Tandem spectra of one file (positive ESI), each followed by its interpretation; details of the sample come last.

{"id": 1, "precursor": 182.1916, "precursorCharge": "1+", "Mz": [182.190, 141.959, 136.076, 113.964, 100.112, 86.097, 83.086, 72.938, 56.943, 55.055], "relInt": [100, 6, 6, 19, 20, 5, 21, 7, 6, 13], "assignment": ["C12H24N+ precursor", "", "", "", "C6H14N+ loss of C6H10", "C5H12N+ loss of C7H12", "C6H11+ loss of C6H13N", "", "", "C4H7+ loss of C8H17N"]}
ID: Ion formula C12H24N+; adduct and structure open. Confidence 0.99. tR 2.4 min.

{"id": 2, "precursor": 248.1329, "precursorCharge": "1+", "Mz": [248.130, 159.084, 137.046, 127.112, 122.027, 109.101, 89.006, 76.022, 67.055, 57.034], "relInt": [11, 100, 11, 39, 64, 16, 11, 11, 24, 10], "assignment": ["C11H22NO3S+ precursor", "C8H15OS+ loss of C3H7NO2", "", "C8H15O+ loss of C3H7NO2S", "C3H8NO2S+ loss of C8H14O", "C8H13+ loss of C3H9NO3S", "C3H5OS+ loss of C8H17NO2", "C2H6NS+ loss of C9H16O3", "C5H7+ loss of C6H15NO3S", "C3H5O+ loss of C8H17NO2S"]}
ID: C11H22NO3S+; most likely C11H21NO3S as [M+H]+. No structure assigned. Confidence 0.99. tR 2.4 min.
Candidates for C11H21NO3S [M+H]+, with the chance of each: CCCCCC(=O)CCSCC(N)C(=O)O (in silico) (0.16) | something else (0.84)

{"id": 3, "precursor": 196.1346, "precursorCharge": "1+", "Mz": [196.133, 154.123, 137.096, 136.112, 109.101, 109.065, 91.055, 81.070, 81.034, 67.055], "relInt": [38, 100, 61, 12, 24, 61, 54, 14, 13, 15], "assignment": ["C11H18NO2+ precursor", "C9H16NO+ loss of C2H2O", "C9H13O+ loss of C2H5NO", "C9H14N+ loss of C2H4O2", "C8H13+ loss of C3H5NO2", "C7H9O+ loss of C4H9NO", "C7H7+ loss of C4H11NO2", "C6H9+ loss of C5H9NO2", "C5H5O+ loss of C6H13NO", "C5H7+ loss of C6H11NO2"]}
ID: Ion formula C11H18NO2+; adduct and structure open. Confidence 1.00. tR 2.4 min.

{"id": 4, "precursor": 434.1977, "precursorCharge": "1+", "Mz": [359.163, 305.152, 287.142, 202.126, 179.048, 162.022, 159.084, 127.112, 84.045, 76.022], "relInt": [17, 14, 80, 18, 37, 29, 100, 27, 20, 65], "assignment": ["C16H27N2O5S+ loss of C2H5NO2", "C13H25N2O4S+ loss of C5H7NO3", "C13H23N2O3S+ loss of C5H9NO4", "C10H20NOS+", "C5H11N2O3S+", "C5H8NO3S+", "C8H15OS+", "C8H15O+", "C4H6NO+", "C2H6NS+"]}
ID: C18H32N3O7S+; most likely C18H31N3O7S as [M+H]+. No structure assigned. Confidence 0.97. tR 2.4 min.
Candidates for C18H31N3O7S [M+H]+, with the chance of each: CCCCCC(=O)CCSCC(NC(=O)CCC(N)C(=O)O)C(=O)NCC(=O)O (in silico) (0.21) | something else (0.79)

{"id": 5, "precursor": 304.2135, "precursorCharge": "1+", "Mz": [304.211, 180.102, 159.084, 137.046, 113.060, 95.086, 85.029, 84.045, 81.070, 67.055], "relInt": [49, 67, 31, 44, 23, 24, 100, 26, 33, 27], "assignment": ["C15H30NO5+ precursor", "", "", "C4H9O5+ loss of C11H21N", "C6H9O2+ loss of C9H21NO3", "C7H11+", "C4H5O2+", "C4H6NO+", "C6H9+", "C5H7+"]}
ID: Level 3: CAR 8:0;O | C15H29NO5 | [M+H]+. Only the carbons, unsaturation and extra oxygens of the chain are known. tR 2.4 min.

{"id": 6, "precursor": 415.2362, "precursorCharge": "1+", "Mz": [415.230, 398.207, 229.154, 170.060, 159.092, 132.081, 130.065, 86.097, 84.081, 70.066], "relInt": [13, 15, 33, 44, 31, 13, 16, 33, 14, 100], "assignment": ["C22H31N4O4+ precursor", "C22H28N3O4+ loss of NH3", "C11H21N2O3+ loss of C11H10N2O", "C11H8NO+", "C10H11N2+", "C9H10N+", "C9H8N+", "C5H12N+", "C5H10N+", "C4H8N+"]}
ID: C22H31N4O4+; most likely C22H30N4O4 as [M+H]+. No structure assigned. Confidence 0.96. tR 2.4 min.
Candidates for C22H30N4O4 [M+H]+, with the chance of each: CCC(C)C(NC(=O)C1CCCN1C(=O)C(N)Cc1c[nH]c2ccccc12)C(=O)O (0.49) | CC(C)CC(NC(=O)C1CCCN1C(=O)C(N)Cc1c[nH]c2ccccc12)C(=O)O (0.05) | something else (0.46)

{"id": 7, "precursor": 216.1602, "precursorCharge": "1+", "Mz": [198.149, 152.143, 135.117, 95.086, 93.070, 91.055, 81.070, 79.055, 69.070, 67.055], "relInt": [100, 19, 25, 25, 19, 25, 21, 18, 39, 21], "assignment": ["C11H20NO2+ loss of H2O", "C10H18N+ loss of CH2O2 + H2O", "C10H15+ loss of CH7NO3", "C7H11+ loss of C4H11NO3", "C7H9+ loss of C4H13NO3", "C7H7+ loss of C4H15NO3", "C6H9+ loss of C5H13NO3", "C6H7+ loss of C5H15NO3", "C5H9+ loss of C6H13NO3", "C5H7+ loss of C6H15NO3"]}
ID: Ion formula C11H22NO3+; adduct and structure open. Confidence 0.92. tR 2.5 min.

{"id": 8, "precursor": 388.2697, "precursorCharge": "1+", "Mz": [353.232, 317.211, 137.046, 111.044, 101.060, 93.070, 91.055, 81.070, 79.055, 55.055], "relInt": [57, 60, 100, 79, 67, 52, 63, 54, 67, 65], "assignment": ["C20H33O5+ loss of H2O + NH3", "C20H29O3+ loss of H9NO3", "C4H9O5+", "C6H7O2+", "C5H9O2+", "C7H9+", "C7H7+", "C6H9+", "C6H7+", "C4H7+"]}
ID: Ion formula C20H38NO6+; adduct and structure open. Likely class: Fatty Acyls. Confidence 1.00. tR 2.5 min.

{"id": 9, "precursor": 252.1573, "precursorCharge": "1+", "Mz": [252.157, 137.060, 117.070, 105.070, 95.086, 93.070, 91.055, 81.070, 79.055, 67.055], "relInt": [100, 10, 5, 8, 7, 7, 7, 10, 9, 10], "assignment": ["C12H23NNaO3+ precursor", "C8H9O2+ loss of C4H14NNaO", "C9H9+ loss of C3H14NNaO3", "C8H9+ loss of C4H14NNaO3", "C7H11+ loss of C5H12NNaO3", "C7H9+ loss of C5H14NNaO3", "C7H7+ loss of C5H16NNaO3", "C6H9+ loss of C6H14NNaO3", "C6H7+ loss of C6H16NNaO3", "C5H7+ loss of C7H16NNaO3"]}
ID: Ion formula C12H23NNaO3+; adduct and structure open. This ion alone may not settle the call. Confidence 0.92. tR 2.5 min.

{"id": 10, "precursor": 189.1642, "precursorCharge": "1+", "Mz": [189.164, 133.101, 131.085, 130.065, 119.086, 117.070, 105.963, 105.070, 91.055, 79.055], "relInt": [77, 52, 31, 50, 100, 25, 48, 77, 99, 23], "assignment": ["C14H21+ precursor", "C10H13+ loss of C4H8", "C10H11+ loss of C4H10", "", "C9H11+ loss of C5H10", "C9H9+ loss of C5H12", "", "C8H9+ loss of C6H12", "C7H7+ loss of C7H14", "C6H7+ loss of C8H14"]}
ID: Ion formula C14H21+; adduct and structure open. Confidence 1.00. tR 2.6 min.

{"id": 11, "precursor": 246.1162, "precursorCharge": "1+", "Mz": [246.115, 228.105, 218.121, 173.027, 154.122, 142.123, 88.076, 86.990, 86.060, 58.996], "relInt": [100, 40, 13, 13, 53, 46, 13, 17, 17, 30], "assignment": ["C11H20NO3S+ precursor", "C11H18NO2S+ loss of H2O", "C10H20NO2S+ loss of CO", "C7H9O3S+ loss of C4H11N", "C9H16NO+ loss of C2H4O2S", "C8H16NO+ loss of C3H4O2S", "C4H10NO+ loss of C7H10O2S", "C3H3OS+ loss of C8H17NO2", "C4H8NO+ loss of C7H12O2S", "C2H3S+ loss of C9H17NO3"]}
ID: Ion formula C11H20NO3S+; adduct and structure open. Likely class: Carboxylic acids and derivatives. Confidence 0.98. tR 2.6 min.

{"id": 12, "precursor": 195.1384, "precursorCharge": "1+", "Mz": [135.044, 107.086, 95.086, 93.070, 81.070, 81.034, 79.055, 69.070, 67.055, 55.055], "relInt": [51, 40, 67, 65, 100, 64, 57, 50, 70, 46], "assignment": ["", "C8H11+ loss of C4H8O2", "C7H11+ loss of C5H8O2", "C7H9+ loss of C5H10O2", "C6H9+ loss of C6H10O2", "C5H5O+ loss of C7H14O", "C6H7+ loss of C6H12O2", "C5H9+ loss of C7H10O2", "C5H7+ loss of C7H12O2", "C4H7+ loss of C8H12O2"]}
ID: Ion formula C12H19O2+; adduct and structure open. Confidence 1.00. tR 2.6 min.

{"id": 13, "precursor": 323.2219, "precursorCharge": "1+", "Mz": [131.085, 119.086, 107.086, 105.070, 95.086, 93.070, 91.055, 81.070, 79.055, 67.055], "relInt": [53, 57, 49, 65, 71, 66, 82, 100, 70, 82], "assignment": ["C10H11+ loss of C9H20O4", "C9H11+", "C8H11+", "C8H9+", "C7H11+", "C7H9+", "C7H7+", "C6H9+", "C6H7+", "C5H7+"]}
ID: Ion formula C19H31O4+; adduct and structure open. Confidence 0.99. tR 2.7 min.
Candidates for C19H30O4 [M+H]+, with the chance of each: COC(=O)CCCCC(O)C=CC=CC=CC(O)C1CCCC1 (0.06) | something else (0.94)

{"id": 14, "precursor": 431.2410, "precursorCharge": "1+", "Mz": [431.243, 137.046, 131.086, 105.070, 95.086, 93.070, 91.054, 81.070, 79.055, 67.055], "relInt": [100, 29, 4, 4, 4, 5, 5, 7, 5, 6], "assignment": ["C23H36NaO6+ precursor", "C4H9O5+", "C10H11+", "C8H9+", "C7H11+", "C7H9+", "C7H7+", "C6H9+", "C6H7+", "C5H7+"]}
ID: Ion formula C23H36NaO6+; adduct and structure open. This ion alone may not settle the call. Confidence 0.96. tR 2.7 min.

{"id": 15, "precursor": 440.2774, "precursorCharge": "1+", "Mz": [440.277, 210.185, 196.169, 184.073, 125.000, 112.112, 104.107, 95.086, 86.097, 60.081], "relInt": [29, 14, 16, 100, 26, 17, 93, 17, 46, 16], "assignment": ["C20H43NO7P+ precursor", "C13H24NO+", "C12H22NO+", "C5H15NO4P+", "C2H6O4P+", "C7H14N+", "C5H14NO+", "C7H11+", "C5H12N+", "C3H10N+"]}
ID: Level 3: LPC 12:0 | C20H42NO7P | [M+H]+. Branching and the place of the chain on the backbone are not determined. tR 2.7 min.

{"id": 16, "precursor": 396.2747, "precursorCharge": "1+", "Mz": [131.085, 119.086, 105.070, 95.086, 93.070, 91.055, 81.070, 79.055, 67.055, 55.055], "relInt": [62, 64, 86, 79, 95, 91, 100, 92, 91, 65], "assignment": ["C10H11+", "C9H11+", "C8H9+", "C7H11+", "C7H9+", "C7H7+", "C6H9+", "C6H7+", "C5H7+", "C4H7+"]}
ID: The ion is best explained as C22H38NO5+. tR 2.7 min.

{"id": 17, "precursor": 309.2422, "precursorCharge": "1+", "Mz": [277.216, 107.086, 95.086, 93.070, 81.070, 79.055, 71.086, 69.070, 67.055, 55.055], "relInt": [100, 54, 76, 83, 94, 65, 55, 48, 95, 50], "assignment": ["C18H29O2+ loss of CH4O", "C8H11+", "C7H11+", "C7H9+", "C6H9+", "C6H7+", "C5H11+", "C5H9+", "C5H7+", "C4H7+"]}
ID: Ion formula C19H33O3+; adduct and structure open. Likely class: Fatty Acyls. May be an in-source fragment. Confidence 1.00. tR 2.8 min.

{"id": 18, "precursor": 258.2063, "precursorCharge": "1+", "Mz": [226.180, 180.175, 95.086, 88.076, 83.086, 81.070, 71.086, 69.070, 57.071, 55.055], "relInt": [100, 18, 23, 20, 21, 22, 18, 18, 26, 20], "assignment": ["C13H24NO2+ loss of CH4O", "C12H22N+ loss of C2H6O3", "C7H11+ loss of C7H17NO3", "C4H10NO+ loss of C10H18O2", "C6H11+ loss of C8H17NO3", "C6H9+ loss of C8H19NO3", "C5H11+ loss of C9H17NO3", "C5H9+ loss of C9H19NO3", "C4H9+", "C4H7+"]}
ID: Ion formula C14H28NO3+; adduct and structure open. Confidence 0.99. tR 2.8 min.
Candidates for C14H27NO3 [M+H]+, with the chance of each: N-Lauroylglycine, CCCCCCCCCCCC(=O)NCC(=O)O (0.08) | 14-amino-14-oxotetradecanoic acid, NC(=O)CCCCCCCCCCCCC(=O)O (in silico) (0.04) | something else (0.88)

{"id": 19, "precursor": 279.1956, "precursorCharge": "1+", "Mz": [277.216, 107.086, 95.086, 93.070, 91.055, 81.070, 79.055, 71.086, 67.055, 55.055], "relInt": [75, 47, 65, 76, 40, 100, 70, 40, 93, 41], "assignment": ["", "C8H11+ loss of C9H16O3", "C7H11+ loss of C10H16O3", "C7H9+ loss of C10H18O3", "C7H7+ loss of C10H20O3", "C6H9+ loss of C11H18O3", "C6H7+", "C5H11+", "C5H7+", "C4H7+"]}
ID: Ion formula C17H27O3+; adduct and structure open. Confidence 0.99. tR 2.8 min.

{"id": 20, "precursor": 330.2639, "precursorCharge": "1+", "Mz": [277.215, 189.112, 171.102, 125.096, 97.102, 83.086, 81.070, 71.086, 67.055, 55.055], "relInt": [97, 96, 60, 81, 100, 57, 72, 56, 64, 74], "assignment": ["", "C9H17O4+ loss of C9H19N", "C9H15O3+ loss of C9H21NO", "C8H13O+", "C7H13+", "C6H11+", "C6H9+", "C5H11+", "C5H7+", "C4H7+"]}
ID: C18H36NO4+; most likely C18H32O4 as [M+NH4]+. No structure assigned. Confidence 0.94. tR 2.8 min.

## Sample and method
Organism: Mus musculus
Mass spectrometer: Q Exactive Plus
Preparation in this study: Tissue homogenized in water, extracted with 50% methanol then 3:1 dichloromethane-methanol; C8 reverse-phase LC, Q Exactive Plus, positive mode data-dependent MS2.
Intestine segment position: B
Treatment: benznidazole
Health: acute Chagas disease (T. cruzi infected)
Time: 10 days of treatment
Material: large intestine tissue
Dataset: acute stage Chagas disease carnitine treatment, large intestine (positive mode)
